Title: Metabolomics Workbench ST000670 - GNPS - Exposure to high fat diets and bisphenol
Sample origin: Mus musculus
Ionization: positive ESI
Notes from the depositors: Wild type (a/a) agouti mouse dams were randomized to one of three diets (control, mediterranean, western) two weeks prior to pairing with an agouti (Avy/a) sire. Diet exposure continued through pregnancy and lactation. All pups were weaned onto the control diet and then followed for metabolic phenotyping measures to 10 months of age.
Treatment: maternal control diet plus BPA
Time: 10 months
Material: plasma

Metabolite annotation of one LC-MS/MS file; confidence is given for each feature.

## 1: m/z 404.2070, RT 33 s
69.0345 3%
85.0287 1%
93.0697 3%
105.0698 40% "C8H9+"
111.0433 2%
119.0495 2%
121.0639 31% "C8H9O+"
129.0536 5% "C6H9O3+"
147.0642 7% "C6H11O4+"
265.1042 1%
267.1215 14% "C14H19O5+"
281.1006 3%
369.1699 2%
387.1800 100% "C22H27O6+ (NH3 lost)"
389.1836 2%
389.2484 1%
404.2052 15% "C22H30NO6+ precursor"
Call: Likely formula C22H26O6 ([M+NH4]+, ion C22H30NO6+).
Chance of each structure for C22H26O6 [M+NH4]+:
- Cc1ccc(C2OC3COC(c4ccc(C)cc4)OC3C(C(O)CO)O2)cc1 0.47
- Cc1cccc(C2OC3COC(c4cccc(C)c4)OC3C(C(O)CO)O2)c1 0.06
- Cc1ccccc1C1OC2COC(c3ccccc3C)OC2C(C(O)CO)O1 0.05
- Cc1ccc(C2OCC(C3OC(c4ccc(C)cc4)OC3C(O)CO)O2)cc1 0.04
- other 0.38

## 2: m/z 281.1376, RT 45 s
55.0579 3%
57.0367 5%
61.0293 3%
69.0343 18% "C4H5O+"
71.0496 2%
73.0291 2%
79.0547 3%
81.0340 2%
83.0479 5% "C5H7O+"
85.0295 5% "C4H5O2+"
87.0480 3%
91.0406 4%
91.0540 4% "C7H7+"
99.0444 3%
105.0713 3%
107.0852 17% "C8H11+"
111.0440 3%
113.0618 3%
119.0854 7% "C9H11+"
129.0539 8% "C6H9O3+"
133.0644 87% "C9H9O+"
135.0802 100% "C9H11O+"
147.0643 11% "C6H11O4+"
189.1795 2%
197.0053 2%
263.1279 5% "C15H19O4+ (H2O lost)"
263.2383 2%
281.1369 65% "C15H21O5+ precursor"
Call: Ion formula C15H21O5+; adduct and structure open.

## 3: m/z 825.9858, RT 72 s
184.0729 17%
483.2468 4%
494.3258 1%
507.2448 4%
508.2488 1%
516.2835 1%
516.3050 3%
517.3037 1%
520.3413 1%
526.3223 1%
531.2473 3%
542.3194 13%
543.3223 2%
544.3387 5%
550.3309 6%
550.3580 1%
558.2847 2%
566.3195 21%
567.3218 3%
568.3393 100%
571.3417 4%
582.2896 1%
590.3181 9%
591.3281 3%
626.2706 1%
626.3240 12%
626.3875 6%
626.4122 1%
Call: No confident match or formula.

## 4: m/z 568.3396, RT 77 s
86.0972 2%
104.1076 8% "C5H14NO+"
124.9994 2% "C2H6O4P+"
184.0730 47% "C5H15NO4P+"
258.1092 1%
385.2728 1%
491.2552 1%
509.2533 1%
550.3284 22% "C30H49NO6P+ (H2O lost)"
566.5210 3%
568.3372 100% "C30H51NO7P+ precursor"
Call: Fragments are those of a lysophosphatidylcholine. Mass fits LPC 22:6, C30H50NO7P, as [M+H]+.

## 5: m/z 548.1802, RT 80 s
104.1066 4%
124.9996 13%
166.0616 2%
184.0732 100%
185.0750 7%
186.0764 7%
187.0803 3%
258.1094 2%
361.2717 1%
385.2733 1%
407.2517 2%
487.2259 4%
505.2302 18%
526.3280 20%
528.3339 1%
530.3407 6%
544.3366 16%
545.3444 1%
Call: No confident match or formula.
